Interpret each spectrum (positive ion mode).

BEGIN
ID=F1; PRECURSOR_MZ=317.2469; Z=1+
317.2466 | 100 C21H33O2+ precursor
285.2211 | 38 C20H29O+ (CH4O lost)
267.2107 | 17
201.1273 | 16 C14H17O+ (C7H16O lost)
183.1170 | 17
159.1167 | 15 C12H15+ (C9H18O2 lost)
157.1010 | 14 C12H13+ (C9H20O2 lost)
145.1011 | 30 C11H13+ (C10H20O2 lost)
133.1010 | 16 C10H13+ (C11H20O2 lost)
131.0855 | 47 C10H11+ (C11H22O2 lost)
129.0697 | 23 C10H9+ (C11H24O2 lost)
119.0855 | 31 C9H11+ (C12H22O2 lost)
117.0697 | 29 C9H9+
105.0698 | 55 C8H9+
95.0855 | 24 C7H11+
93.0698 | 24 C7H9+
91.0541 | 50 C7H7+
81.0698 | 37 C6H9+
79.0542 | 21 C6H7+
69.0699 | 17 C5H9+
67.0543 | 41 C5H7+
55.0545 | 19 C4H7+
END
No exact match. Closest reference: FA 20:4;O ([M+H-H2O]+ 303.2319), shifted by +14.0157 (+CH2). (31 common, 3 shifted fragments) Ion formula C21H33O2+. Suggests one more CH2 (methylated form or homolog). The formula is firmer than the structure. RT = 3.2 min

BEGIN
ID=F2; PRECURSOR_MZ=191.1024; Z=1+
167.9771 | 13
149.9527 | 26
146.0602 | 12
145.1236 | 12
143.1180 | 11
139.9818 | 10
134.1065 | 20
129.1021 | 31 C6H13N2O+ (CH2O3 lost)
120.0806 | 60
120.0659 | 20 C4H10NO3+ (C3H5NO lost)
110.0712 | 14
105.9629 | 81
88.1027 | 11
88.0215 | 11
87.0997 | 22
86.0964 | 71 C5H12N+ (C2H3NO4 lost)
84.0807 | 70 C5H10N+ (C2H5NO4 lost)
84.0443 | 15 C4H6NO+ (C3H9NO3 lost)
74.0600 | 100 C3H8NO+ (C4H7NO3 lost)
72.0808 | 21 C4H10N+ (C3H5NO4 lost)
70.0652 | 68 C4H8N+ (C3H7NO4 lost)
56.0498 | 27 C3H6N+ (C4H9NO4 lost)
END
Ion C7H15N2O4+, likely [M+H]+ of C7H14N2O4; structure open. Likely class: Carboxylic acids and derivatives. RT = 0.8 min.
Possible structures for C7H14N2O4 [M+H]+ (probability): alanyl-threonine, CC(N)C(=O)NC(C(=O)O)C(C)O (0.17) | H-thr-ala-oh, CC(NC(=O)C(N)C(C)O)C(=O)O (0.04) | other (0.79)

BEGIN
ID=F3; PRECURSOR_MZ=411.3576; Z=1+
411.3586 | 51 C24H47N2O3+ precursor
393.3476 | 2
265.1545 | 2
235.1442 | 2
177.0546 | 8
147.1127 | 8 C6H15N2O2+
147.0439 | 4 C9H7O2+
145.0284 | 4
130.0862 | 22 C6H12NO2+
129.1021 | 27 C6H13N2O+
112.9995 | 4
95.0856 | 4 C7H11+
93.0697 | 2
84.0807 | 100 C5H10N+
83.0855 | 2
81.0699 | 4 C6H9+
69.0699 | 4
67.0543 | 4
55.0545 | 4
END
Ion C24H47N2O3+, likely [M+H]+ of C24H46N2O3; structure open. Likely class: Carboxylic acids and derivatives. RT = 2.8 min

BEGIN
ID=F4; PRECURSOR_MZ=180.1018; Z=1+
165.0546 | 36
147.0440 | 16
136.0757 | 100 C8H10NO+ (C2H4O lost)
123.0440 | 46 C7H7O2+ (C3H7N lost)
119.0491 | 34 C8H7O+ (C2H7NO lost)
95.0492 | 10 C6H7O+ (C4H7NO lost)
91.0542 | 24 C7H7+ (C3H7NO2 lost)
80.0495 | 2
END
Ion formula C10H14NO2+; adduct and structure open. Possibly formed in the source. RT = 1.8 min

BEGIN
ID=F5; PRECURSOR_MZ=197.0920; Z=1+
197.0915 | 79 C9H13N2O3+ precursor
169.1333 | 38
169.0968 | 28 C8H13N2O2+ (CO lost)
152.0704 | 28 C8H10NO2+ (CH3NO lost)
133.1011 | 24
109.1010 | 27 C8H13+ (CN2O3 lost)
105.0698 | 30 C8H9+ (CH4N2O3 lost)
98.0601 | 54 C5H8NO+ (C4H5NO2 lost)
95.0855 | 59 C7H11+ (C2H2N2O3 lost)
93.0699 | 24 C7H9+ (C2H4N2O3 lost)
86.0964 | 39
86.0600 | 59 C4H8NO+ (C5H5NO2 lost)
84.0808 | 31 C5H10N+ (C4H3NO3 lost)
84.0444 | 94 C4H6NO+ (C5H7NO2 lost)
81.0699 | 66 C6H9+ (C3H4N2O3 lost)
79.0542 | 24 C6H7+ (C3H6N2O3 lost)
72.0808 | 93 C4H10N+ (C5H3NO3 lost)
70.0652 | 100 C4H8N+ (C5H5NO3 lost)
69.0699 | 27 C5H9+ (C4H4N2O3 lost)
67.0543 | 35 C5H7+ (C4H6N2O3 lost)
57.0702 | 24 C4H9+ (C5H4N2O3 lost)
55.0545 | 31 C4H7+ (C5H6N2O3 lost)
END
Ion formula C9H13N2O3+; adduct and structure open. RT = 0.2 min

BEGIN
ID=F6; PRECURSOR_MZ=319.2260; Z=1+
301.2156 | 100 C20H29O2+ (H2O lost)
283.2052 | 34 C20H27O+ (2 H2O lost)
275.2006 | 28 C18H27O2+ (C2H4O lost)
227.1066 | 40
209.1324 | 85
171.1168 | 26 C13H15+ (C7H16O3 lost)
157.1011 | 28 C12H13+ (C8H18O3 lost)
145.1010 | 29 C11H13+ (C9H18O3 lost)
143.0855 | 31 C11H11+ (C9H20O3 lost)
131.0854 | 43 C10H11+ (C10H20O3 lost)
129.0698 | 29 C10H9+ (C10H22O3 lost)
119.0854 | 29 C9H11+
117.0697 | 28 C9H9+
105.0699 | 39 C8H9+
95.0855 | 24 C7H11+
93.0698 | 36 C7H9+
91.0541 | 35 C7H7+
87.0440 | 25 C4H7O2+
81.0698 | 37 C6H9+
79.0542 | 32 C6H7+
67.0543 | 33 C5H7+
55.0545 | 22 C4H7+
END
Ion formula C20H31O3+; adduct and structure open. RT = 2.6 min

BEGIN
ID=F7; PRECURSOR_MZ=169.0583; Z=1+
169.0582 | 21 C5H10N2NaO3+ precursor
152.0697 | 38
152.0318 | 41 C5H7NNaO3+ (NH3 lost)
151.0847 | 4
151.0478 | 100 C5H8N2NaO2+ (H2O lost)
134.0602 | 12
124.0369 | 7 C4H7NNaO2+ (CH3NO lost)
100.0756 | 6 C5H10NO+ (NNaO2 lost)
70.0652 | 6 C4H8N+ (CH2NNaO3 lost)
END
Best structure, with high confidence: Glutamine, NC(=O)CCC(N)C(=O)O (C5H10N2O3, [M+Na]+). Likely class: Carboxylic acids and derivatives. RT = 0.3 min.
Possible structures for C5H10N2O3 [M+Na]+ (probability): Glutamine, NC(=O)CCC(N)C(=O)O (0.90) | other (0.10)

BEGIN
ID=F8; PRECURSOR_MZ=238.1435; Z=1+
238.1436 | 83 C13H20NO3+ precursor
178.1225 | 100 C11H16NO+ (C2H4O2 lost)
150.1275 | 2
148.0755 | 4
137.0960 | 5 C9H13O+ (C4H7NO2 lost)
136.1120 | 15 C9H14N+ (C4H6O3 lost)
119.0854 | 3
109.1012 | 2
109.0648 | 11 C7H9O+ (C6H11NO2 lost)
108.0808 | 2
94.0651 | 2
END
Ion C13H20NO3+, likely [M+H]+ of C13H19NO3; structure open. Likely class: Azoles. RT = 2.7 min

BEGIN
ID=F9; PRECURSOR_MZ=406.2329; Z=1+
241.1545 | 39 C12H21N2O3+ (C9H11NO2 lost)
230.0631 | 7
213.1596 | 96 C11H21N2O2+ (C10H11NO3 lost)
197.1285 | 12 C10H17N2O2+
169.1334 | 37 C9H17N2O+
129.1022 | 8 C6H13N2O+
127.0866 | 8 C6H11N2O+
126.1275 | 10 C8H16N+
124.1119 | 6 C8H14N+
120.0807 | 23 C8H10N+
112.1121 | 32 C7H14N+
110.0713 | 12 C5H8N3+
101.0710 | 7 C4H9N2O+
100.0756 | 22 C5H10NO+
86.0964 | 100 C5H12N+
84.0808 | 25 C5H10N+
84.0444 | 17 C4H6NO+
82.0651 | 10 C5H8N+
72.0808 | 19 C4H10N+
70.0652 | 46 C4H8N+
69.0699 | 11 C5H9+
56.0497 | 12 C3H6N+
END
Ion C21H32N3O5+, likely [M+H]+ of C21H31N3O5; structure open. RT = 2.5 min

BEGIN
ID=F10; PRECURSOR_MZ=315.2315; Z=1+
315.2314 | 98 C21H31O2+ precursor
297.2216 | 100 C21H29O+ (H2O lost)
279.2110 | 40 C21H27+ (2 H2O lost)
173.1324 | 22 C13H17+ (C8H14O2 lost)
171.1167 | 23 C13H15+ (C8H16O2 lost)
159.1165 | 29 C12H15+ (C9H16O2 lost)
145.1013 | 14 C11H13+ (C10H18O2 lost)
143.0854 | 32 C11H11+ (C10H20O2 lost)
133.1013 | 29 C10H13+ (C11H18O2 lost)
131.0853 | 14 C10H11+ (C11H20O2 lost)
121.1012 | 21 C9H13+ (C12H18O2 lost)
119.0855 | 23 C9H11+ (C12H20O2 lost)
109.1010 | 23 C8H13+
107.0852 | 32 C8H11+
105.0699 | 48 C8H9+
95.0856 | 40 C7H11+
93.0698 | 37 C7H9+
85.0647 | 26 C5H9O+
81.0698 | 47 C6H9+
69.0699 | 15
67.0543 | 28 C5H7+
55.0545 | 21
END
Level 3: related to the [M+H]+ ion of pregnenolone, CC(=O)C1CCC2C3CC=C4CC(O)CCC4(C)C3CCC12C, with -H2 (-2.0157 Da). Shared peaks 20, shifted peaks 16. Formula C21H30O2, [M+H]+. Reads as two fewer hydrogens (one more ring or double bond). The formula is firmer than the structure. RT = 0.2 min

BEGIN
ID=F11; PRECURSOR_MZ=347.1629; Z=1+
347.1632 | 100 C15H27N2O5S+ precursor
298.1107 | 14 C14H20NO4S+ (CH7NO lost)
244.1550 | 14 C12H22NO4+ (C3H5NOS lost)
244.1358 | 15 C12H22NO2S+ (C3H5NO3 lost)
212.1104 | 24 C11H18NOS+ (C4H9NO4 lost)
186.1490 | 11 C10H20NO2+ (C5H7NO3S lost)
184.1331 | 10 C10H18NO2+ (C5H9NO3S lost)
169.0681 | 9 C9H13OS+ (C6H14N2O4 lost)
154.1226 | 9 C9H16NO+ (C6H11NO4S lost)
137.0961 | 17 C9H13O+
119.0855 | 8 C9H11+
116.0164 | 14 C4H6NOS+
109.1012 | 11 C8H13+
97.0106 | 19 C5H5S+
95.0855 | 7 C7H11+
93.0699 | 9 C7H9+
91.0542 | 8 C7H7+
86.0964 | 9 C5H12N+
86.0059 | 17 C3H4NS+
70.0652 | 11 C4H8N+
67.0544 | 10 C5H7+
56.0498 | 7 C3H6N+
END
Formula only (level 4): C15H26N2O5S, [M+H]+. RT = 2.5 min

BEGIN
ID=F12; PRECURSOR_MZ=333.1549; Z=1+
270.1447 | 19
202.0822 | 45 C7H12N3O4+ (C9H9N lost)
189.1235 | 21 C8H17N2O3+ (C8H4N2O lost)
170.0597 | 25 C11H8NO+ (C5H13N3O3 lost)
159.0916 | 41 C10H11N2+ (C6H10N2O4 lost)
157.0610 | 16 C6H9N2O3+ (C10H12N2O lost)
145.0606 | 12 C5H9N2O3+ (C11H12N2O lost)
143.1179 | 11 C7H15N2O+ (C9H6N2O3 lost)
132.1019 | 25 C6H14NO2+
132.0808 | 19 C9H10N+
130.0651 | 24 C9H8N+
129.1021 | 20 C6H13N2O+
115.0498 | 20 C4H7N2O2+
110.0713 | 10 C5H8N3+
87.0996 | 11
87.0553 | 20 C3H7N2O+
86.0964 | 100 C5H12N+
84.0808 | 56 C5H10N+
84.0444 | 23 C4H6NO+
72.0808 | 29 C4H10N+
70.0652 | 23 C4H8N+
60.0446 | 83 C2H6NO+
END
Tentative composition C16H21N4O4+. RT = 0.9 min.
Possible structures for C16H20N4O4 [M+H]+ (probability): tryptophylglutamine, NC(=O)CCC(NC(=O)C(N)Cc1c[nH]c2ccccc12)C(=O)O (0.16) | Glutaminyl-tryptophan, NC(=O)CCC(N)C(=O)NC(Cc1c[nH]c2ccccc12)C(=O)O (0.06) | other (0.78)

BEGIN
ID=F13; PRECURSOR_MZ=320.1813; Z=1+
302.1708 | 22 C13H24N3O5+ (H2O lost)
243.1343 | 5 C11H19N2O4+ (C2H7NO2 lost)
233.1495 | 9 C10H21N2O4+ (C3H5NO2 lost)
197.1283 | 5 C10H17N2O2+ (C3H9NO4 lost)
189.0870 | 65 C7H13N2O4+ (C6H13NO2 lost)
187.1442 | 5 C9H19N2O2+ (C4H7NO4 lost)
161.0919 | 43 C6H13N2O3+ (C7H13NO3 lost)
143.0814 | 34 C6H11N2O2+ (C7H15NO4 lost)
132.1019 | 24 C6H14NO2+ (C7H12N2O4 lost)
129.1024 | 6 C6H13N2O+ (C7H13NO5 lost)
120.0806 | 17 C8H10N+
116.0705 | 100 C5H10NO2+
110.0712 | 7 C5H8N3+
98.0600 | 32 C5H8NO+
86.0964 | 56 C5H12N+
84.0808 | 17 C5H10N+
84.0444 | 9 C4H6NO+
74.0600 | 40 C3H8NO+
72.0808 | 14 C4H10N+
70.0652 | 30 C4H8N+
60.0446 | 33 C2H6NO+
56.0498 | 10 C3H6N+
END
Ion C13H26N3O6+, likely [M+H]+ of C13H25N3O6; structure open. Likely class: Carboxylic acids and derivatives. RT = 1.1 min.
Possible structures for C13H25N3O6 [M+H]+ (probability): Ser-Thr-Ile, CCC(C)C(NC(=O)C(NC(=O)C(N)CO)C(C)O)C(=O)O (0.11) | Ser-Thr-Leu, CC(C)CC(NC(=O)C(NC(=O)C(N)CO)C(C)O)C(=O)O (0.09) | other (0.80)

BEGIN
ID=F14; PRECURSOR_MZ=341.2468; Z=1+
341.2460 | 20 C23H33O2+ precursor
145.1011 | 7 C11H13+ (C12H20O2 lost)
143.0854 | 6 C11H11+ (C12H22O2 lost)
133.1012 | 6 C10H13+
131.0855 | 8 C10H11+
117.0698 | 8 C9H9+
109.1011 | 15 C8H13+
105.0698 | 8 C8H9+
97.1012 | 10 C7H13+
95.0855 | 34 C7H11+
93.0699 | 9 C7H9+
91.0542 | 11 C7H7+
85.1011 | 31 C6H13+
83.0855 | 14 C6H11+
81.0699 | 29 C6H9+
79.0542 | 7 C6H7+
71.0856 | 55 C5H11+
69.0699 | 18 C5H9+
67.0543 | 25 C5H7+
57.0702 | 100 C4H9+
57.0338 | 20 C3H5O+
55.0545 | 16 C4H7+
END
Tentative composition C23H33O2+. RT = 3.2 min

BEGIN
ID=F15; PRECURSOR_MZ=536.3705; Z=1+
536.3749 | 21 C27H55NO7P+ precursor
518.3600 | 8 C27H53NO6P+ (H2O lost)
395.3515 | 62 C25H47O3+ (C2H8NO4P lost)
364.3563 | 8 C24H46NO+ (C3H9O6P lost)
184.0733 | 79 C5H15NO4P+
148.0038 | 5
124.9998 | 31 C2H6O4P+
109.1010 | 6 C8H13+
104.1069 | 100 C5H14NO+
98.9841 | 11 H4O4P+
97.1011 | 7 C7H13+
95.0854 | 11 C7H11+
86.0964 | 52 C5H12N+
83.0855 | 11 C6H11+
81.0698 | 10 C6H9+
71.0729 | 6
69.0700 | 16 C5H9+
67.0543 | 9 C5H7+
62.0603 | 21 C2H8NO+
60.0810 | 16 C3H10N+
57.0702 | 6 C4H9+
55.0545 | 15 C4H7+
END
Ion formula C27H55NO7P+; adduct and structure open. Likely class: Glycerophospholipids. RT = 3.2 min

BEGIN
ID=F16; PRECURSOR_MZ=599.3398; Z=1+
510.2923 | 5 C24H40N5O7+ (C3H7NO2 lost)
482.2972 | 2
397.2078 | 16 C18H29N4O6+
371.2287 | 27
326.1709 | 5 C15H24N3O5+
282.1812 | 11 C14H24N3O3+
254.1864 | 3
229.1183 | 4
203.1390 | 6 C9H19N2O3+
201.1233 | 13 C9H17N2O3+
169.0971 | 36 C8H13N2O2+
157.1334 | 5 C8H17N2O+
141.1022 | 32 C7H13N2O+
86.0964 | 37 C5H12N+
84.0808 | 3
84.0443 | 2
72.0808 | 2
70.0652 | 100 C4H8N+
END
Ion C27H47N6O9+, likely [M+H]+ of C27H46N6O9; structure open. Likely class: Polypeptides. RT = 2.3 min

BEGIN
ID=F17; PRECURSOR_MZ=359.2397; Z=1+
359.2385 | 100 C15H31N6O4+ precursor
342.2132 | 7 C15H28N5O4+ (NH3 lost)
288.2028 | 6 C12H26N5O3+ (C3H5NO lost)
271.1761 | 5 C12H23N4O3+ (C3H8N2O lost)
270.1922 | 4 C12H24N5O2+ (C3H7NO2 lost)
225.1708 | 18 C11H21N4O+ (C4H10N2O3 lost)
183.1491 | 7 C10H19N2O+ (C5H12N4O3 lost)
175.1189 | 4 C6H15N4O2+ (C9H16N2O2 lost)
157.1083 | 7 C6H13N4O+
147.1127 | 7
140.0818 | 4 C6H10N3O+
130.0863 | 5
129.1021 | 4 C6H13N2O+
115.0866 | 4 C5H11N2O+
112.0868 | 23 C5H10N3+
88.0756 | 3 C4H10NO+
86.0963 | 26 C5H12N+
84.0807 | 10 C5H10N+
72.0808 | 10 C4H10N+
71.0491 | 7 C4H7O+
70.0652 | 94 C4H8N+
60.0558 | 11
END
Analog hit: 2-(2-amino-5-carbamimidamidopentanamido)-3-methylpentanoic acid | CCC(C)C(NC(=O)C(N)CCCN=C(N)N)C(=O)O | [M+H]+ | delta +71.0371 | +C3H5NO. 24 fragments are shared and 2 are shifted. So [M+H]+ of C15H30N6O4. Treat the relationship as a lead only. RT = 0.5 min

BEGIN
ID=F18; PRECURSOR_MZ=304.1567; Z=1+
304.1574 | 100 C14H26NO4S+ precursor
286.1467 | 23 C14H24NO3S+ (H2O lost)
258.1520 | 17 C13H24NO2S+ (CH2O2 lost)
240.1414 | 24 C13H22NOS+ (CH2O2 + H2O lost)
223.1148 | 10 C13H19OS+ (CH7NO3 lost)
188.0706 | 9
182.1539 | 18 C11H20NO+ (C3H6O3S lost)
121.1011 | 7 C9H13+ (C5H13NO4S lost)
113.0596 | 23 C6H9O2+ (C8H17NO2S lost)
97.0106 | 12 C5H5S+
95.0854 | 9 C7H11+
93.0699 | 8 C7H9+
87.0262 | 9 C4H7S+
86.0963 | 12 C5H12N+
85.0283 | 9 C4H5O2+
81.0698 | 14 C6H9+
76.0215 | 7 C2H6NS+
72.0807 | 20 C4H10N+
70.0651 | 11 C4H8N+
67.0543 | 10 C5H7+
58.9952 | 11 C2H3S+
56.0498 | 11 C3H6N+
END
Ion C14H26NO4S+, likely [M+H]+ of C14H25NO4S; structure open. RT = 2.4 min.
Possible structures for C14H25NO4S [M+H]+ (probability): O=C(O)CCCCCCCCCC1NC(C(=O)O)CS1 (in silico) (0.16) | O=C(O)CCCCCCCC=CCNC(CS)C(=O)O (in silico) (0.03) | other (0.81)

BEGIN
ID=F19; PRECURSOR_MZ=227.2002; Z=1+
209.1897 | 26 C14H25O+ (H2O lost)
191.1796 | 50 C14H23+ (2 H2O lost)
149.1327 | 20 C11H17+ (C3H10O2 lost)
135.1167 | 40
121.1012 | 32 C9H13+ (C5H14O2 lost)
109.1011 | 31 C8H13+ (C6H14O2 lost)
107.0854 | 27 C8H11+ (C6H16O2 lost)
97.1012 | 34 C7H13+ (C7H14O2 lost)
97.0648 | 25 C6H9O+ (C8H18O lost)
95.0856 | 46 C7H11+ (C7H16O2 lost)
93.0699 | 38 C7H9+ (C7H18O2 lost)
86.0964 | 32
83.0855 | 43 C6H11+ (C8H16O2 lost)
81.0699 | 47 C6H9+ (C8H18O2 lost)
79.0542 | 24 C6H7+ (C8H20O2 lost)
72.0808 | 20
71.0855 | 29 C5H11+ (C9H16O2 lost)
70.0652 | 24
69.0700 | 100 C5H9+ (C9H18O2 lost)
67.0543 | 31 C5H7+ (C9H20O2 lost)
57.0702 | 53 C4H9+ (C10H18O2 lost)
55.0546 | 56 C4H7+ (C10H20O2 lost)
END
Lipid FA 14:1 (C14H26O2, [M+H]+), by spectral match. Double-bond position and branching are not determined. Class: fatty acid. RT = 2.9 min

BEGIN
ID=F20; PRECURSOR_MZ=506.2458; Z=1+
401.2032 | 8 C17H29N4O7+ (C3H7NO3 lost)
373.2079 | 2
302.1344 | 33 C12H20N3O6+
205.1182 | 5 C8H17N2O4+
203.0657 | 11 C7H11N2O5+
187.1077 | 5 C8H15N2O3+
175.0712 | 6 C6H11N2O4+
157.0608 | 7 C6H9N2O3+
136.0756 | 8 C8H10NO+
131.0814 | 2
129.1021 | 5 C6H13N2O+
116.0704 | 5 C5H10NO2+
115.0500 | 8 C4H7N2O2+
110.0710 | 5 C5H8N3+
87.0555 | 2
86.0963 | 13 C5H12N+
84.0807 | 9 C5H10N+
84.0444 | 6 C4H6NO+
72.0808 | 100 C4H10N+
70.0652 | 25 C4H8N+
60.0446 | 7 C2H6NO+
55.0545 | 7 C4H7+
END
Ion C20H36N5O10+, likely [M+H]+ of C20H35N5O10; structure open. RT = 1.3 min.
Possible structures for C20H35N5O10 [M+H]+ (probability): CC(C)C(NC(=O)C(CO)NC(=O)C(N)CC(=O)O)C(=O)NC(C(=O)NC(CO)C(=O)O)C(C)C (in silico) (0.13) | other (0.87)

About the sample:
Sample origin: Mus musculus
Instrument: Q Exactive
Preparation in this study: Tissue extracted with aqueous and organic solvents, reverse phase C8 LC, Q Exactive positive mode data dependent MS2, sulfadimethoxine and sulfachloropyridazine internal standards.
This injection: time: 12 days post infection; material: small intestine tissue; method: C8 reverse phase, positive mode, Q Exactive ddMS2; treatment: uninfected control; distance from anus: 15 cm; setting: ileum; health: healthy
Title: Mice GIMap Small-Intestine Positive
